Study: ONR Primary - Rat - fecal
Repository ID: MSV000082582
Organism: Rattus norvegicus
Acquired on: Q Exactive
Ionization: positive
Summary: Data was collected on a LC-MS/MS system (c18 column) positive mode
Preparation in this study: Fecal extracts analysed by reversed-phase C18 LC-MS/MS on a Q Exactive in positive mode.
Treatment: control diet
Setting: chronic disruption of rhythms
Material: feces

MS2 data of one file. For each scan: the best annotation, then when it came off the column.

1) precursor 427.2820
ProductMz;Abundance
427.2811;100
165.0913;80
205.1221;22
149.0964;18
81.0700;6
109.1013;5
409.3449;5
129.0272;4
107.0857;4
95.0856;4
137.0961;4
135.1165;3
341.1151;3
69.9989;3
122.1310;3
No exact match. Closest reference: 5-[(Z)-12-(3,5-dihydroxyphenyl)dodec-8-enyl]benzene-1,3-diol, Oc1cc(O)cc(CCCC=CCCCCCCCc2cc(O)cc(O)c2)c1 ([M+H]+ 385.2373), shifted by +42.0470 (+C3H6). Formula C27H38O4, [M+H]+. The scaffold is a hypothesis. Retention time: 428 s.
Annotated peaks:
81.0700 C6H9+
95.0856 C7H11+
107.0857 C8H11+
109.1013 C8H13+
135.1165 C10H15+
137.0961 C9H13O+
149.0964 C10H13O+
165.0913 C10H13O2+
205.1221 C13H17O2+
427.2811 precursor

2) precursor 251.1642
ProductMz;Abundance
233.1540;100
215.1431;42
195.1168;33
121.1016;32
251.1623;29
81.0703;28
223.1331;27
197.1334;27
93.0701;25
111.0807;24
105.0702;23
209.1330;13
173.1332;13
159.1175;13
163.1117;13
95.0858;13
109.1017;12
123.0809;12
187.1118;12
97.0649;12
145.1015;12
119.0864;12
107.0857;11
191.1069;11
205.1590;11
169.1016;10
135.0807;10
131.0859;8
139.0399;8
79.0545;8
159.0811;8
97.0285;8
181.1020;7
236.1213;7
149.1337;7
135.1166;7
The ion is C15H23O3+. Retention time: 230 s.
Annotated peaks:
79.0545 C6H7+
81.0703 C6H9+
93.0701 C7H9+
95.0858 C7H11+
97.0285 C5H5O2+
97.0649 C6H9O+
105.0702 C8H9+
107.0857 C8H11+
109.1017 C8H13+
111.0807 C7H11O+
119.0864 C9H11+
121.1016 C9H13+
123.0809 C8H11O+
131.0859 C10H11+
135.0807 C9H11O+
135.1166 C10H15+
139.0399 C7H7O3+
145.1015 C11H13+
149.1337 C11H17+
159.1175 C12H15+ (C3H8O3 lost)
163.1117 C11H15O+ (C4H8O2 lost)
169.1016 C13H13+ (C2H10O3 lost)
173.1332 C13H17+ (C2H6O3 lost)
181.1020 C14H13+ (CH10O3 lost)
187.1118 C13H15O+ (C2H8O2 lost)
191.1069 C12H15O2+ (C3H8O lost)
197.1334 C15H17+ (3 H2O lost)
205.1590 C14H21O+ (CH2O2 lost)
215.1431 C15H19O+ (2 H2O lost)
223.1331 C13H19O3+ (C2H4 lost)
233.1540 C15H21O2+ (H2O lost)
251.1623 precursor

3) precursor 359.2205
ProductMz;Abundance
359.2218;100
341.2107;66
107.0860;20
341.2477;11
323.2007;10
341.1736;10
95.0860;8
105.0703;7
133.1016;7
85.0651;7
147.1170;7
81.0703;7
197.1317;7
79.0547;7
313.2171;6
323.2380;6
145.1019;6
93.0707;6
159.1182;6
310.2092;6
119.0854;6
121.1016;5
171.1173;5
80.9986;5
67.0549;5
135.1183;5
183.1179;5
The ion is C20H32NaO4+. Likely class: Prenol lipids. Retention time: 270 s.
Annotated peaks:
67.0549 C5H7+
79.0547 C6H7+
81.0703 C6H9+
85.0651 C5H9O+
93.0707 C7H9+
95.0860 C7H11+
105.0703 C8H9+
107.0860 C8H11+
119.0854 C9H11+
121.1016 C9H13+
133.1016 C10H13+
145.1019 C11H13+
147.1170 C11H15+
171.1173 C13H15+
183.1179 C14H15+
341.2107 C20H30NaO3+ (H2O lost)
359.2218 precursor

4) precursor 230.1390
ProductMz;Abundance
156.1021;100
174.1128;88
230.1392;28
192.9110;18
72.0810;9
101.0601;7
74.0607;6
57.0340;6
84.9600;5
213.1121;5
Ion formula probably C11H20NO4+. This ion alone may not settle the call. Retention time: 127 s.
Annotated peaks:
57.0340 C3H5O+
72.0810 C4H10N+
74.0607 C3H8NO+
101.0601 C5H9O2+
156.1021 C8H14NO2+ (C3H6O2 lost)
174.1128 C8H16NO3+ (C3H4O lost)
213.1121 C11H17O4+ (NH3 lost)
230.1392 precursor

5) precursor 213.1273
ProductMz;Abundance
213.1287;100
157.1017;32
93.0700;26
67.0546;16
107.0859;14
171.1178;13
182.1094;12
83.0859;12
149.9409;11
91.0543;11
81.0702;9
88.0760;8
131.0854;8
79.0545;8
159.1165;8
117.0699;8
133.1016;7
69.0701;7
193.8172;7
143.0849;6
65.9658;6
The ion is C15H17O+. Retention time: 264 s.
Annotated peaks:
67.0546 C5H7+
69.0701 C5H9+
79.0545 C6H7+
81.0702 C6H9+
83.0859 C6H11+
91.0543 C7H7+
93.0700 C7H9+
107.0859 C8H11+
117.0699 C9H9+ (C6H8O lost)
131.0854 C10H11+ (C5H6O lost)
133.1016 C10H13+ (C5H4O lost)
143.0849 C11H11+ (C4H6O lost)
157.1017 C12H13+ (C3H4O lost)
159.1165 C12H15+ (C3H2O lost)
171.1178 C13H15+ (C2H2O lost)
182.1094 C14H14+•
213.1287 precursor

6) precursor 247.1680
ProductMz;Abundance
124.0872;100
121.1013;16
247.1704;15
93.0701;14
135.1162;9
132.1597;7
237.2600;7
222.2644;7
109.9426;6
The ion is C12H19N6+. Retention time: 388 s.
Annotated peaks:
93.0701 C7H9+
124.0872 C6H10N3+

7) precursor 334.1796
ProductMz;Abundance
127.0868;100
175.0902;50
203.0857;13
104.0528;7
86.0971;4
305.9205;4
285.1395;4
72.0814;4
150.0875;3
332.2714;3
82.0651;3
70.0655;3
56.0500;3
Ion C14H28N3O4S+, likely [M+H]+ of C14H27N3O4S; structure open. Retention time: 144 s.
Candidates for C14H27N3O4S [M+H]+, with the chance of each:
0.25 Ala-Met-Ile, CCC(C)C(NC(=O)C(CCSC)NC(=O)C(C)N)C(=O)O
0.75 none of these
Annotated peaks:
104.0528 C4H10NS+
127.0868 C6H11N2O+
175.0902 C7H15N2OS+
203.0857 C8H15N2O2S+

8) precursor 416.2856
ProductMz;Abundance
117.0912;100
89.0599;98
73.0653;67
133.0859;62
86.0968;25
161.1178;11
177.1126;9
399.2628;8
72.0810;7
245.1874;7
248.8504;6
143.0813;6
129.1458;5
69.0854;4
The ion is C18H42NO9+. Likely class: Organooxygen compounds. Retention time: 185 s.
Annotated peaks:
73.0653 C4H9O+
89.0599 C4H9O2+
117.0912 C6H13O2+
133.0859 C6H13O3+
161.1178 C8H17O3+
177.1126 C8H17O4+

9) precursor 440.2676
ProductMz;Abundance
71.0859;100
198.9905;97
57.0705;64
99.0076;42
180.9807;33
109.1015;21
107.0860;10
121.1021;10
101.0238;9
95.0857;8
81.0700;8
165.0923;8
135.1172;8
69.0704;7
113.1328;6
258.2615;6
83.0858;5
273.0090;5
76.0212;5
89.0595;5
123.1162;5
Level 3: C20H38O7S | [M+NH4]+ | Docusate or isomer | CCCCC(CC)COC(=O)CC(C(=O)OCC(CC)CCCC)S(=O)(=O)O. Retention time: 403 s.
Annotated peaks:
57.0705 C4H9+
71.0859 C5H11+
99.0076 C4H3O3+
101.0238 C4H5O3+
180.9807 C4H5O6S+
198.9905 C4H7O7S+

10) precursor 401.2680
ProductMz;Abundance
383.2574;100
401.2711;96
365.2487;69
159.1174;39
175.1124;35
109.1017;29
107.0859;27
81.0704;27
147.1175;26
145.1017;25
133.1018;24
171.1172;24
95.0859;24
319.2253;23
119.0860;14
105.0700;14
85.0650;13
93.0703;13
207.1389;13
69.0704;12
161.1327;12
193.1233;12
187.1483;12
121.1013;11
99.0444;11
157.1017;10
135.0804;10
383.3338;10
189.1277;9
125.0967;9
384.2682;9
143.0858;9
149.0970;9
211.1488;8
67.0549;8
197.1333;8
The ion is C25H37O4+. Retention time: 278 s.
Annotated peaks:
67.0549 C5H7+
69.0704 C5H9+
81.0704 C6H9+
85.0650 C5H9O+
93.0703 C7H9+
95.0859 C7H11+
99.0444 C5H7O2+
105.0700 C8H9+
107.0859 C8H11+
109.1017 C8H13+
119.0860 C9H11+
121.1013 C9H13+
125.0967 C8H13O+
133.1018 C10H13+
135.0804 C9H11O+
143.0858 C11H11+
145.1017 C11H13+
147.1175 C11H15+
149.0970 C10H13O+
157.1017 C12H13+
159.1174 C12H15+
161.1327 C12H17+
171.1172 C13H15+
175.1124 C12H15O+
187.1483 C14H19+
189.1277 C13H17O+
193.1233 C12H17O2+
197.1333 C15H17+
207.1389 C13H19O2+
211.1488 C16H19+
365.2487 C25H33O2+ (2 H2O lost)
383.2574 C25H35O3+ (H2O lost)
401.2711 precursor

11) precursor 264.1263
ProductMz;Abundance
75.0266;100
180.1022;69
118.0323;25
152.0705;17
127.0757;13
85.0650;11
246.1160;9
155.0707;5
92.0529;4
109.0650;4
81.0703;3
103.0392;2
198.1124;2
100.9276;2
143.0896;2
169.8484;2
Ion C11H22NO4S+, likely [M+H]+ of C11H21NO4S; structure open. Retention time: 156 s.
Annotated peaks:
75.0266 C3H7S+
85.0650 C5H9O+
118.0323 C4H8NOS+
127.0757 C7H11O2+
152.0705 C8H10NO2+
155.0707 C8H11O3+
180.1022 C10H14NO2+ (CH8O2S lost)
246.1160 C11H20NO3S+ (H2O lost)

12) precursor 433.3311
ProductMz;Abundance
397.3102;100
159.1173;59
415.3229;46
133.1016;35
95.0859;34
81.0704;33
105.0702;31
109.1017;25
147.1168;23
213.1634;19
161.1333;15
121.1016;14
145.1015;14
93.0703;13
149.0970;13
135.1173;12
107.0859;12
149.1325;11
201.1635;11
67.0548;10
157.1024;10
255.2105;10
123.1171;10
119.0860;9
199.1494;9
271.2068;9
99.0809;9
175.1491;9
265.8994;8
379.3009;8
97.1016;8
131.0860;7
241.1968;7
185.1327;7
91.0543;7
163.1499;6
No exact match. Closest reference: cholic acid, CC(CCC(=O)O)C1CCC2C3C(O)CC4CC(O)CCC4(C)C3CC(O)C12C ([M+H-H2O]+ 391.2843), shifted by +42.0470 (+C3H6). Ion formula C27H45O4+. Treat the relationship as a lead only. Retention time: 336 s.
Annotated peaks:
67.0548 C5H7+
81.0704 C6H9+
91.0543 C7H7+
93.0703 C7H9+
95.0859 C7H11+
97.1016 C7H13+
105.0702 C8H9+
107.0859 C8H11+
109.1017 C8H13+
119.0860 C9H11+
121.1016 C9H13+
123.1171 C9H15+
131.0860 C10H11+
133.1016 C10H13+
135.1173 C10H15+
145.1015 C11H13+
147.1168 C11H15+
149.1325 C11H17+
159.1173 C12H15+
161.1333 C12H17+
175.1491 C13H19+
185.1327 C14H17+
201.1635 C15H21+
213.1634 C16H21+
255.2105 C19H27+
379.3009 C27H39O+ (3 H2O lost)
397.3102 C27H41O2+ (2 H2O lost)
415.3229 C27H43O3+ (H2O lost)

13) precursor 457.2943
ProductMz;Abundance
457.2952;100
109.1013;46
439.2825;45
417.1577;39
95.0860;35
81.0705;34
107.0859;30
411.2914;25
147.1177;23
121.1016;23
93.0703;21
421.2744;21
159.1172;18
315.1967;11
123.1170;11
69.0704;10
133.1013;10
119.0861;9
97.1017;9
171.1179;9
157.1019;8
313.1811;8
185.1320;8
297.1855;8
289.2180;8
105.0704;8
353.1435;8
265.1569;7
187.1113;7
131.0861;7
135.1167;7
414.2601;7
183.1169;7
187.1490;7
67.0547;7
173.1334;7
The ion is C28H41O5+. Retention time: 264 s.
Annotated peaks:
67.0547 C5H7+
69.0704 C5H9+
81.0705 C6H9+
93.0703 C7H9+
95.0860 C7H11+
97.1017 C7H13+
105.0704 C8H9+
107.0859 C8H11+
109.1013 C8H13+
119.0861 C9H11+
121.1016 C9H13+
123.1170 C9H15+
131.0861 C10H11+
133.1013 C10H13+
135.1167 C10H15+
147.1177 C11H15+
157.1019 C12H13+
159.1172 C12H15+
171.1179 C13H15+
173.1334 C13H17+
183.1169 C14H15+
185.1320 C14H17+
187.1113 C13H15O+
187.1490 C14H19+
289.2180 C19H29O2+
297.1855 C20H25O2+
313.1811 C20H25O3+
315.1967 C20H27O3+
411.2914 C27H39O3+ (CH2O2 lost)
421.2744 C28H37O3+ (2 H2O lost)
457.2952 precursor

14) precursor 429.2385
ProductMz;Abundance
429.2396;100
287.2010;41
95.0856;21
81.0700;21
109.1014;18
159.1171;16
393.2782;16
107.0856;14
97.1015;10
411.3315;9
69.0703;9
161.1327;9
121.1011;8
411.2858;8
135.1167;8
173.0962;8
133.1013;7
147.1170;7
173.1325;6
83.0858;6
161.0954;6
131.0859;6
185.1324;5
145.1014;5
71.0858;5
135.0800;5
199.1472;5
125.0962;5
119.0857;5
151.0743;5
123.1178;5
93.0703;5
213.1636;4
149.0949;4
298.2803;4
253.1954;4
Best formula C24H38O4 as [M+K]+; not identified further. Retention time: 325 s.
Annotated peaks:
69.0703 C5H9+
71.0858 C5H11+
81.0700 C6H9+
83.0858 C6H11+
93.0703 C7H9+
95.0856 C7H11+
97.1015 C7H13+
107.0856 C8H11+
109.1014 C8H13+
119.0857 C9H11+
121.1011 C9H13+
123.1178 C9H15+
125.0962 C8H13O+
131.0859 C10H11+
133.1013 C10H13+
135.0800 C9H11O+
135.1167 C10H15+
145.1014 C11H13+
147.1170 C11H15+
159.1171 C12H15+
161.0954 C11H13O+
161.1327 C12H17+
173.0962 C12H13O+
173.1325 C13H17+
185.1324 C14H17+
213.1636 C16H21+
253.1954 C19H25+
287.2010 C19H27O2+
429.2396 precursor

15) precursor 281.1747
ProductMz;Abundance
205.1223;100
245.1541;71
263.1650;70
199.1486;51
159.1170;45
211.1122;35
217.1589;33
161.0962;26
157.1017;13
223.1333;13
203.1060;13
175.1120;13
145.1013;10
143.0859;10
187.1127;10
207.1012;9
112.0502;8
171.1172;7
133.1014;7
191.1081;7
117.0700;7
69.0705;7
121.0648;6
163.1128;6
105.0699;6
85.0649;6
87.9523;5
Level 3: related to the [M+H]+ ion of 10,12-dihydroxy-9-methyl-4,13-dimethylene-6-oxatricyclo[7.4.0.0<3,7>]tridecan- 5-one, C=C1C(=O)OC2CC3(C)C(O)CC(O)C(=C)C3CC12, with +CH4 (+16.0313 Da). Likely C16H24O4, observed as [M+H]+. The link is tentative. Retention time: 170 s.
Annotated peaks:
105.0699 C8H9+
143.0859 C11H11+
159.1170 C12H15+
187.1127 C13H15O+ (C3H10O3 lost)
199.1486 C15H19+ (CH6O4 lost)
203.1060 C13H15O2+ (C3H10O2 lost)
205.1223 C13H17O2+ (C3H8O2 lost)
211.1122 C15H15O+ (CH10O3 lost)
217.1589 C15H21O+ (CH2O2 + H2O lost)
245.1541 C16H21O2+ (2 H2O lost)
263.1650 C16H23O3+ (H2O lost)

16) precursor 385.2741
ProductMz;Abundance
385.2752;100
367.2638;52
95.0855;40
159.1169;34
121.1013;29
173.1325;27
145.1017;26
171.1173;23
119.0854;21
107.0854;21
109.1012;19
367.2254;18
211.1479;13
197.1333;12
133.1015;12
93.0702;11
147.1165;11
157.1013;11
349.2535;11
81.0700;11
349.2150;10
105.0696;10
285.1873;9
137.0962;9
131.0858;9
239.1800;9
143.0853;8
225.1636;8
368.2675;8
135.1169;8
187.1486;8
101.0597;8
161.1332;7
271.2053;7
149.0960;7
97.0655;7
Level 3: related to the [M+H]+ ion of 9-acetyl-17-hydroxy-10,14-dimethyl-20-oxahexacyclo[11.9.0.0<2,10>.0<4,9>.0<14, 19>.0<19,21>]docosane, CC(=O)C12CCCCC1CC1C3CC4OC45CC(O)CCC5(C)C3CCC12C, with -H2 (-2.0157 Da). That gives C25H36O3 ([M+H]+). The formula is firmer than the structure. Retention time: 280 s.
Annotated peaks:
81.0700 C6H9+
93.0702 C7H9+
95.0855 C7H11+
105.0696 C8H9+
107.0854 C8H11+
109.1012 C8H13+
119.0854 C9H11+
121.1013 C9H13+
131.0858 C10H11+
133.1015 C10H13+
135.1169 C10H15+
143.0853 C11H11+
145.1017 C11H13+
147.1165 C11H15+
149.0960 C10H13O+
157.1013 C12H13+
159.1169 C12H15+
161.1332 C12H17+
171.1173 C13H15+
173.1325 C13H17+
187.1486 C14H19+
197.1333 C15H17+
211.1479 C16H19+
225.1636 C17H21+
349.2535 C25H33O+ (2 H2O lost)
367.2638 C25H35O2+ (H2O lost)
385.2752 precursor

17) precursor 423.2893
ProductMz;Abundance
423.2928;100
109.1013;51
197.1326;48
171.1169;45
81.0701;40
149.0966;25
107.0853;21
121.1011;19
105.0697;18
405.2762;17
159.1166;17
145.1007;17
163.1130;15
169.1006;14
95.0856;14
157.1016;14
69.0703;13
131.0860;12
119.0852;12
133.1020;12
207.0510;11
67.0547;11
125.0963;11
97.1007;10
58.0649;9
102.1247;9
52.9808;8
The ion is C28H39O3+. Retention time: 301 s.
Annotated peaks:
67.0547 C5H7+
69.0703 C5H9+
81.0701 C6H9+
95.0856 C7H11+
97.1007 C7H13+
105.0697 C8H9+
107.0853 C8H11+
109.1013 C8H13+
119.0852 C9H11+
121.1011 C9H13+
125.0963 C8H13O+
131.0860 C10H11+
133.1020 C10H13+
145.1007 C11H13+
149.0966 C10H13O+
157.1016 C12H13+
159.1166 C12H15+
169.1006 C13H13+
171.1169 C13H15+
197.1326 C15H17+
423.2928 precursor

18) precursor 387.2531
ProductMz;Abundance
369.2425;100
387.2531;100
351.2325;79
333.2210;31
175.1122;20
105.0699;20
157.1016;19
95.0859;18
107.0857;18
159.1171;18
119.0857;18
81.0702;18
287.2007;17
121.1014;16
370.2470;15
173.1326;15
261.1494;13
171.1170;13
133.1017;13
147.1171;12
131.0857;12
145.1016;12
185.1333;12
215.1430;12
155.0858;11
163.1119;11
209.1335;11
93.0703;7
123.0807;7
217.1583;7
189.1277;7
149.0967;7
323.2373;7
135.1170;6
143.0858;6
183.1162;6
Level 3: related to the [M+H]+ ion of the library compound, CC(CCC(=O)O)C1CCC2C3CC(=O)C4CC(=O)CCC4(C)C3CCC12C, with -H2 (-2.0157 Da). Likely C24H34O4, observed as [M+H]+. Treat the relationship as a lead only. Retention time: 269 s.
Annotated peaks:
93.0703 C7H9+
95.0859 C7H11+
105.0699 C8H9+
107.0857 C8H11+
119.0857 C9H11+
121.1014 C9H13+
123.0807 C8H11O+
131.0857 C10H11+
133.1017 C10H13+
135.1170 C10H15+
143.0858 C11H11+
145.1016 C11H13+
147.1171 C11H15+
149.0967 C10H13O+
155.0858 C12H11+
157.1016 C12H13+
159.1171 C12H15+
163.1119 C11H15O+
171.1170 C13H15+
173.1326 C13H17+
175.1122 C12H15O+
183.1162 C14H15+
185.1333 C14H17+
189.1277 C13H17O+
209.1335 C16H17+
215.1430 C15H19O+
333.2210 C24H29O+ (3 H2O lost)
351.2325 C24H31O2+ (2 H2O lost)
369.2425 C24H33O3+ (H2O lost)
387.2531 precursor

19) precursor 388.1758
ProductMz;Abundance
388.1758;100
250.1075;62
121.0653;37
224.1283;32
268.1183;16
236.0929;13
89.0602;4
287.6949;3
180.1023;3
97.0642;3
The ion is C21H26NO6+. Retention time: 181 s.
Annotated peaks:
97.0642 C6H9O+
121.0653 C8H9O+
180.1023 C10H14NO2+
224.1283 C12H18NO3+
236.0929 C12H14NO4+
250.1075 C13H16NO4+
268.1183 C13H18NO5+
388.1758 precursor
